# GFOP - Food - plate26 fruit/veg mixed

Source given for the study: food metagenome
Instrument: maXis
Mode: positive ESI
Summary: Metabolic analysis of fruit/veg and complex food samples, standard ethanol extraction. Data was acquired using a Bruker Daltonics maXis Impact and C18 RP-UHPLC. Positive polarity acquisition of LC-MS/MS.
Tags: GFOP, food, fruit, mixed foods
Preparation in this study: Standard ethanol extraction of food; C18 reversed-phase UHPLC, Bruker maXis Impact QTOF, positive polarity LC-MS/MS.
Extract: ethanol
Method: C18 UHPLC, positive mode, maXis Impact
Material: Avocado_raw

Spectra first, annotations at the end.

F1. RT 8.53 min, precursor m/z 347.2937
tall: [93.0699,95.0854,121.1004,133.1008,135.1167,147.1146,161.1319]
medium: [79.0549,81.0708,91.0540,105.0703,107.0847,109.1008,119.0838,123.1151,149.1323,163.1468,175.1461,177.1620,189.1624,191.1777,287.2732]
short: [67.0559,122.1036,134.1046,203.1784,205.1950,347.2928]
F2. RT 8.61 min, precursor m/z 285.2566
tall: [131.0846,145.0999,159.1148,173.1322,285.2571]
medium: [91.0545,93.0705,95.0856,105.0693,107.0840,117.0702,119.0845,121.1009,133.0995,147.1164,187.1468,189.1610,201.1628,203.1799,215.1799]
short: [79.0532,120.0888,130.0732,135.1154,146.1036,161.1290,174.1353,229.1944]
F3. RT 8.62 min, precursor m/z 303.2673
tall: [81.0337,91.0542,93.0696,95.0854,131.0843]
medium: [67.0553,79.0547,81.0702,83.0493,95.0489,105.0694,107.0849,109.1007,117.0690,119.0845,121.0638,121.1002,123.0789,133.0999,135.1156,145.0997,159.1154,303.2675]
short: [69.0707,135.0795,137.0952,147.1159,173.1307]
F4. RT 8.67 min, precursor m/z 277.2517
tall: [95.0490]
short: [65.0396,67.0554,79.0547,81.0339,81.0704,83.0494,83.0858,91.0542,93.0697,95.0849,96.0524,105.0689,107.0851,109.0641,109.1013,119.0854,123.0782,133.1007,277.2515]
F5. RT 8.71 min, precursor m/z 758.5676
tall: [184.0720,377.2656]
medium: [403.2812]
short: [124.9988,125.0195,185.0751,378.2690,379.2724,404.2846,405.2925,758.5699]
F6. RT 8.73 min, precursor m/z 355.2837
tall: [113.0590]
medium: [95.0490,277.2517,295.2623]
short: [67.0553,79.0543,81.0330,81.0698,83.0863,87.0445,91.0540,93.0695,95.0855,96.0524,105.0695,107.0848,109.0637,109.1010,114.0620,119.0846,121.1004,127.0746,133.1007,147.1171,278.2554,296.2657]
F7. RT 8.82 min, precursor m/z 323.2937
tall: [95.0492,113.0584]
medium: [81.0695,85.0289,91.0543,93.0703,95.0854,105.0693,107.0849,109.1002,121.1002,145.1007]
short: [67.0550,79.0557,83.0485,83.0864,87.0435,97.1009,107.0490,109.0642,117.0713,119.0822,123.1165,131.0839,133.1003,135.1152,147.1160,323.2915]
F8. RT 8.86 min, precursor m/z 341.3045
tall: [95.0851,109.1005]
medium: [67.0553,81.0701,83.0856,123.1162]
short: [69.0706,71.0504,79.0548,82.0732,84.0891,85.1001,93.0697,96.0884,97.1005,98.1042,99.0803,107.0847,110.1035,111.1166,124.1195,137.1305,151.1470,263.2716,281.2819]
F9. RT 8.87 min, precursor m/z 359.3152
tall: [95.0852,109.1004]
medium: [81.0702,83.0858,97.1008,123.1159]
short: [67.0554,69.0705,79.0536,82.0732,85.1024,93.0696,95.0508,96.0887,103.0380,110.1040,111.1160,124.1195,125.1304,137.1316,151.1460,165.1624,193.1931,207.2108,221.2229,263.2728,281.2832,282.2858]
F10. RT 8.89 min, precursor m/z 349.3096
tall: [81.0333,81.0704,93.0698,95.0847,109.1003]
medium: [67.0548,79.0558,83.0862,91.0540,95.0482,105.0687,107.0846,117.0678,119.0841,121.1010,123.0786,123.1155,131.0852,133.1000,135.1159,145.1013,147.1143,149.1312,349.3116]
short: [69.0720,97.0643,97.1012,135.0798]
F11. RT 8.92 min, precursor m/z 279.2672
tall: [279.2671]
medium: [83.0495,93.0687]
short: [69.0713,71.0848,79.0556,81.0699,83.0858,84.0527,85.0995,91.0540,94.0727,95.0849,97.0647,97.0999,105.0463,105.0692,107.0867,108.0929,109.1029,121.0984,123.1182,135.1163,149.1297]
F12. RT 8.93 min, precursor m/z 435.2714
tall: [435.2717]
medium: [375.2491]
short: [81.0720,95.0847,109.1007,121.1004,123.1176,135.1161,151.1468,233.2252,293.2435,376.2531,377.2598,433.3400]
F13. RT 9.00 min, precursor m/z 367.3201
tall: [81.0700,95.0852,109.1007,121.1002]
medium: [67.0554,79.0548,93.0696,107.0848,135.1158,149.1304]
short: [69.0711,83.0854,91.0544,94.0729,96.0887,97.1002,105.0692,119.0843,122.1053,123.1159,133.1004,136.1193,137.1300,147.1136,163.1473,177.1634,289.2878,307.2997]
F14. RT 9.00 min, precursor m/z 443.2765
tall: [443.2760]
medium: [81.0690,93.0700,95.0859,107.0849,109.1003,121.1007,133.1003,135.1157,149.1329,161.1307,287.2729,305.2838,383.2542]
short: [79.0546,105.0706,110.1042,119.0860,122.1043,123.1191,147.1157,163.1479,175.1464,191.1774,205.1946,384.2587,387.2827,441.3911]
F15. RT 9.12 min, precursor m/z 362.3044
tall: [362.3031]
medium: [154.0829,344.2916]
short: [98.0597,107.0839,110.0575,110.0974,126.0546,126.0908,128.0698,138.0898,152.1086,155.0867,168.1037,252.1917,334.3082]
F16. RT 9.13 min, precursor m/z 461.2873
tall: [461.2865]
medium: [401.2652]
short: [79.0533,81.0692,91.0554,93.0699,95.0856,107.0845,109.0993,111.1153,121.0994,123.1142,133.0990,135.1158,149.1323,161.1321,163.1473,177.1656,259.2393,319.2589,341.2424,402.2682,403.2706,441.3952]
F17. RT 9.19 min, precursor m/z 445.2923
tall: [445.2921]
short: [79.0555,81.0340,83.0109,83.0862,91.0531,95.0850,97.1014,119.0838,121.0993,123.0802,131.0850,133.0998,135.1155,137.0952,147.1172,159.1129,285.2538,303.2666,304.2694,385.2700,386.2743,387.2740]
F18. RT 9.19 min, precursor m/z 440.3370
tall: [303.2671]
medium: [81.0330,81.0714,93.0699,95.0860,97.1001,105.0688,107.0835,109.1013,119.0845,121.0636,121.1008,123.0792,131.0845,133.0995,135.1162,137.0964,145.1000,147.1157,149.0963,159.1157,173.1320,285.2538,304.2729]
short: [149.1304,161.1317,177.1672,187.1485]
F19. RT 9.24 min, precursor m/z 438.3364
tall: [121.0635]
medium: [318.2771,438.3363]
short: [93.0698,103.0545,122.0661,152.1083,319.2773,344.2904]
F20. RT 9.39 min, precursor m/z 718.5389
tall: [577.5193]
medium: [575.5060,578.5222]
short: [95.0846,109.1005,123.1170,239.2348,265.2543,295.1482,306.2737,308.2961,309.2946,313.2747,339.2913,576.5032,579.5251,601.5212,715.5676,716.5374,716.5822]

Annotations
F1 (347.2937): Composition C23H39O2+; not identified further.
Annotated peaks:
m/z 79.0549 C6H7+
m/z 91.0540 C7H7+
m/z 93.0699 C7H9+
m/z 95.0854 C7H11+
m/z 105.0703 C8H9+
m/z 107.0847 C8H11+
m/z 109.1008 C8H13+
m/z 119.0838 C9H11+
m/z 121.1004 C9H13+
m/z 123.1151 C9H15+
m/z 133.1008 C10H13+
m/z 135.1167 C10H15+
m/z 149.1323 C11H17+
m/z 161.1319 C12H17+
m/z 163.1468 C12H19+
m/z 175.1461 C13H19+
m/z 177.1620 C13H21+
m/z 189.1624 C14H21+
m/z 191.1777 C14H23+
m/z 203.1784 C15H23+
m/z 205.1950 C15H25+
m/z 287.2732 C21H35+ (loss of C2H4O2)
m/z 347.2928 precursor
F2 (285.2566): Composition C21H33+; not identified further.
Annotated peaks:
m/z 79.0532 C6H7+
m/z 91.0545 C7H7+
m/z 93.0705 C7H9+
m/z 95.0856 C7H11+
m/z 105.0693 C8H9+
m/z 107.0840 C8H11+
m/z 117.0702 C9H9+
m/z 119.0845 C9H11+
m/z 121.1009 C9H13+
m/z 131.0846 C10H11+
m/z 133.0995 C10H13+
m/z 135.1154 C10H15+
m/z 145.0999 C11H13+
m/z 147.1164 C11H15+
m/z 159.1148 C12H15+
m/z 173.1322 C13H17+
m/z 187.1468 C14H19+ (loss of C7H14)
m/z 201.1628 C15H21+ (loss of C6H12)
m/z 229.1944 C17H25+ (loss of C4H8)
m/z 285.2571 precursor
F3 (303.2673): Composition C21H35O+; not identified further.
Annotated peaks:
m/z 79.0547 C6H7+
m/z 81.0337 C5H5O+
m/z 81.0702 C6H9+
m/z 83.0493 C5H7O+
m/z 91.0542 C7H7+
m/z 93.0696 C7H9+
m/z 95.0489 C6H7O+
m/z 95.0854 C7H11+
m/z 105.0694 C8H9+
m/z 107.0849 C8H11+
m/z 109.1007 C8H13+
m/z 117.0690 C9H9+
m/z 119.0845 C9H11+
m/z 121.0638 C8H9O+
m/z 121.1002 C9H13+
m/z 123.0789 C8H11O+
m/z 131.0843 C10H11+
m/z 133.0999 C10H13+
m/z 135.0795 C9H11O+
m/z 135.1156 C10H15+
m/z 137.0952 C9H13O+
m/z 145.0997 C11H13+
m/z 147.1159 C11H15+
m/z 159.1154 C12H15+
m/z 173.1307 C13H17+
m/z 303.2675 precursor
F4 (277.2517): Composition C19H33O+; not identified further.
Structure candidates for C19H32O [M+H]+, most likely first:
2-pentadec-14-enylfuran, C=CCCCCCCCCCCCCCc1ccco1 (11%)
not listed (89%)
Annotated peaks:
m/z 81.0339 C5H5O+
m/z 81.0704 C6H9+
m/z 95.0490 C6H7O+
m/z 277.2515 precursor
F5 (758.5676): [M+H]+ of PC 34:2, C42H80NO8P (rule-based lipid annotation).
Annotated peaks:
m/z 184.0720 C5H15NO4P+
m/z 377.2656 C23H37O4+
m/z 403.2812 C25H39O4+
m/z 758.5699 precursor
F6 (355.2837): Ion C21H39O4+, likely [M+H]+ of C21H38O4; structure open.
Structure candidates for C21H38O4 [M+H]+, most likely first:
Persenone B, CCCCCCCCCCCCCC=CC(=O)CC(O)COC(C)=O (38%)
[(2R,3R,4R)-2-methyl-5-oxo-4-tetradecyloxolan-3-yl] acetate, CCCCCCCCCCCCCCC1C(=O)OC(C)C1OC(C)=O (4%)
7-(2-hydroxytetradecyl)-2,6-dioxabicyclo[3.3.1]nonan-3-one, CCCCCCCCCCCCC(O)CC1CC2CC(CC(=O)O2)O1 (3%)
not listed (55%)
Annotated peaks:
m/z 95.0490 C6H7O+
m/z 113.0590 C6H9O2+
m/z 277.2517 C19H33O+ (loss of C2H6O3)
m/z 295.2623 C19H35O2+ (loss of C2H4O2)
F7 (323.2937): Composition C21H39O2+; not identified further.
Annotated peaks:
m/z 67.0550 C5H7+
m/z 81.0695 C6H9+
m/z 83.0485 C5H7O+
m/z 85.0289 C4H5O2+
m/z 87.0435 C4H7O2+
m/z 91.0543 C7H7+
m/z 93.0703 C7H9+
m/z 95.0492 C6H7O+
m/z 95.0854 C7H11+
m/z 97.1009 C7H13+
m/z 105.0693 C8H9+
m/z 107.0490 C7H7O+
m/z 107.0849 C8H11+
m/z 109.0642 C7H9O+
m/z 109.1002 C8H13+
m/z 113.0584 C6H9O2+
m/z 121.1002 C9H13+
m/z 123.1165 C9H15+
m/z 131.0839 C10H11+
m/z 133.1003 C10H13+
m/z 135.1152 C10H15+
m/z 145.1007 C11H13+
m/z 147.1160 C11H15+
m/z 323.2915 precursor
F8 (341.3045): Composition C21H41O3+; not identified further.
Structure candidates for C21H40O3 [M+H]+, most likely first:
(2-heptadec-8-enyl-1,3-dioxolan-4-yl)methanol, CCCCCCCCC=CCCCCCCCC1OCC(CO)O1 (14%)
not listed (86%)
Annotated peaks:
m/z 69.0706 C5H9+
m/z 79.0548 C6H7+
m/z 81.0701 C6H9+
m/z 83.0856 C6H11+
m/z 93.0697 C7H9+
m/z 95.0851 C7H11+
m/z 97.1005 C7H13+
m/z 109.1005 C8H13+
m/z 111.1166 C8H15+
m/z 123.1162 C9H15+
m/z 281.2819 C19H37O+ (loss of C2H4O2)
F9 (359.3152): Ion C21H43O4+, likely [M+H]+ of C21H42O4; structure open. Likely class: Fatty Acyls.
Structure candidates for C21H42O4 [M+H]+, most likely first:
CCCCCCCCCCCCCCCC(O)CC(O)COC(C)=O (in silico) (19%)
methyl 3,8-dihydroxyicosanoate, CCCCCCCCCCCCC(O)CCCCC(O)CC(=O)OC (3%)
not listed (78%)
Annotated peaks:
m/z 69.0705 C5H9+
m/z 81.0702 C6H9+
m/z 83.0858 C6H11+
m/z 95.0852 C7H11+
m/z 97.1008 C7H13+
m/z 109.1004 C8H13+
m/z 111.1160 C8H15+
m/z 123.1159 C9H15+
m/z 137.1316 C10H17+
m/z 263.2728 C19H35+ (loss of C2H8O4)
m/z 281.2832 C19H37O+ (loss of C2H6O3)
F10 (349.3096): Composition C23H41O2+; not identified further.
Annotated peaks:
m/z 67.0548 C5H7+
m/z 81.0333 C5H5O+
m/z 81.0704 C6H9+
m/z 83.0862 C6H11+
m/z 91.0540 C7H7+
m/z 93.0698 C7H9+
m/z 95.0482 C6H7O+
m/z 95.0847 C7H11+
m/z 97.0643 C6H9O+
m/z 97.1012 C7H13+
m/z 105.0687 C8H9+
m/z 107.0846 C8H11+
m/z 109.1003 C8H13+
m/z 119.0841 C9H11+
m/z 121.1010 C9H13+
m/z 123.0786 C8H11O+
m/z 123.1155 C9H15+
m/z 131.0852 C10H11+
m/z 133.1000 C10H13+
m/z 135.0798 C9H11O+
m/z 135.1159 C10H15+
m/z 145.1013 C11H13+
m/z 149.1312 C11H17+
m/z 349.3116 precursor
F11 (279.2672): Composition C19H35O+; not identified further.
Annotated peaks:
m/z 71.0848 C5H11+
m/z 81.0699 C6H9+
m/z 83.0495 C5H7O+
m/z 83.0858 C6H11+
m/z 85.0995 C6H13+
m/z 91.0540 C7H7+
m/z 93.0687 C7H9+
m/z 95.0849 C7H11+
m/z 97.0647 C6H9O+
m/z 97.0999 C7H13+
m/z 105.0692 C8H9+
m/z 135.1163 C10H15+
m/z 279.2671 precursor
F12 (435.2714): Ion C23H40NaO6+, likely [M+Na]+ of C23H40O6; structure open.
Structure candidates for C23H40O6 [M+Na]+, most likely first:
2,4-diacetyloxyheptadec-16-enyl acetate, C=CCCCCCCCCCCCC(CC(COC(C)=O)OC(C)=O)OC(C)=O (24%)
not listed (76%)
Annotated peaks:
m/z 95.0847 C7H11+
m/z 109.1007 C8H13+
m/z 121.1004 C9H13+
m/z 135.1161 C10H15+
m/z 151.1468 C11H19+
m/z 233.2252 C17H29+
m/z 293.2435 C17H34NaO2+
m/z 375.2491 C21H36NaO4+ (loss of C2H4O2)
m/z 435.2717 precursor
F13 (367.3201): Composition C23H43O3+; not identified further.
Annotated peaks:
m/z 79.0548 C6H7+
m/z 81.0700 C6H9+
m/z 83.0854 C6H11+
m/z 91.0544 C7H7+
m/z 93.0696 C7H9+
m/z 95.0852 C7H11+
m/z 97.1002 C7H13+
m/z 105.0692 C8H9+
m/z 107.0848 C8H11+
m/z 109.1007 C8H13+
m/z 119.0843 C9H11+
m/z 121.1002 C9H13+
m/z 123.1159 C9H15+
m/z 133.1004 C10H13+
m/z 135.1158 C10H15+
m/z 149.1304 C11H17+
m/z 163.1473 C12H19+
m/z 289.2878 C21H37+ (loss of C2H6O3)
m/z 307.2997 C21H39O+ (loss of C2H4O2)
F14 (443.2765): Ion C25H40NaO5+, likely [M+Na]+ of C25H40O5; structure open.
Annotated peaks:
m/z 79.0546 C6H7+
m/z 81.0690 C6H9+
m/z 93.0700 C7H9+
m/z 95.0859 C7H11+
m/z 107.0849 C8H11+
m/z 109.1003 C8H13+
m/z 119.0860 C9H11+
m/z 121.1007 C9H13+
m/z 133.1003 C10H13+
m/z 135.1157 C10H15+
m/z 147.1157 C11H15+
m/z 161.1307 C12H17+
m/z 163.1479 C12H19+
m/z 175.1464 C13H19+
m/z 191.1774 C14H23+
m/z 205.1946 C15H25+
m/z 287.2729 C21H35+
m/z 305.2838 C21H37O+
m/z 383.2542 C23H36NaO3+ (loss of C2H4O2)
m/z 387.2827 C23H40NaO3+ (loss of C2O2)
m/z 443.2760 precursor
F15 (362.3044): Composition C23H40NO2+; not identified further.
Annotated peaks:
m/z 98.0597 C5H8NO+
m/z 107.0839 C8H11+
m/z 126.0546 C6H8NO2+
m/z 126.0908 C7H12NO+
m/z 128.0698 C6H10NO2+
m/z 138.0898 C8H12NO+
m/z 334.3082 C22H40NO+ (loss of CO)
m/z 344.2916 C23H38NO+ (loss of H2O)
m/z 362.3031 precursor
F16 (461.2873): Ion C25H42NaO6+, likely [M+Na]+ of C25H42O6; structure open. Likely class: Prenol lipids.
Annotated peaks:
m/z 81.0692 C6H9+
m/z 95.0856 C7H11+
m/z 107.0845 C8H11+
m/z 121.0994 C9H13+
m/z 135.1158 C10H15+
m/z 149.1323 C11H17+
m/z 163.1473 C12H19+
m/z 461.2865 precursor
F17 (445.2923): Ion C25H42NaO5+, likely [M+Na]+ of C25H42O5; structure open.
Annotated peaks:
m/z 81.0340 C5H5O+
m/z 83.0109 C2H4NaO2+
m/z 83.0862 C6H11+
m/z 91.0531 C7H7+
m/z 95.0850 C7H11+
m/z 97.1014 C7H13+
m/z 119.0838 C9H11+
m/z 123.0802 C8H11O+
m/z 131.0850 C10H11+
m/z 133.0998 C10H13+
m/z 135.1155 C10H15+
m/z 137.0952 C9H13O+
m/z 147.1172 C11H15+
m/z 303.2666 C21H35O+
m/z 385.2700 C23H38NaO3+ (loss of C2H4O2)
m/z 445.2921 precursor
F18 (440.3370): Ion C25H46NO5+, likely [M+NH4]+ of C25H42O5; structure open. Likely class: Fatty Acyls.
Annotated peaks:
m/z 81.0330 C5H5O+
m/z 93.0699 C7H9+
m/z 95.0860 C7H11+
m/z 97.1001 C7H13+
m/z 105.0688 C8H9+
m/z 109.1013 C8H13+
m/z 119.0845 C9H11+
m/z 121.0636 C8H9O+
m/z 121.1008 C9H13+
m/z 123.0792 C8H11O+
m/z 131.0845 C10H11+
m/z 133.0995 C10H13+
m/z 135.1162 C10H15+
m/z 137.0964 C9H13O+
m/z 145.1000 C11H13+
m/z 147.1157 C11H15+
m/z 149.0963 C10H13O+
m/z 159.1157 C12H15+
m/z 161.1317 C12H17+
m/z 173.1320 C13H17+
m/z 303.2671 C21H35O+
F19 (438.3364): Composition C29H44NO2+; not identified further. Likely class: Phenols.
Annotated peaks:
m/z 93.0698 C7H9+
m/z 103.0545 C8H7+
m/z 121.0635 C8H9O+
m/z 318.2771 C21H36NO+
m/z 438.3363 precursor
F20 (718.5389): Fragments are those of a phosphatidylethanolamine. Mass fits PE 34:1, C39H76NO8P, as [M+H]+.
Annotated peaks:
m/z 109.1005 C8H13+
m/z 239.2348 C16H31O+
m/z 577.5193 C37H69O4+
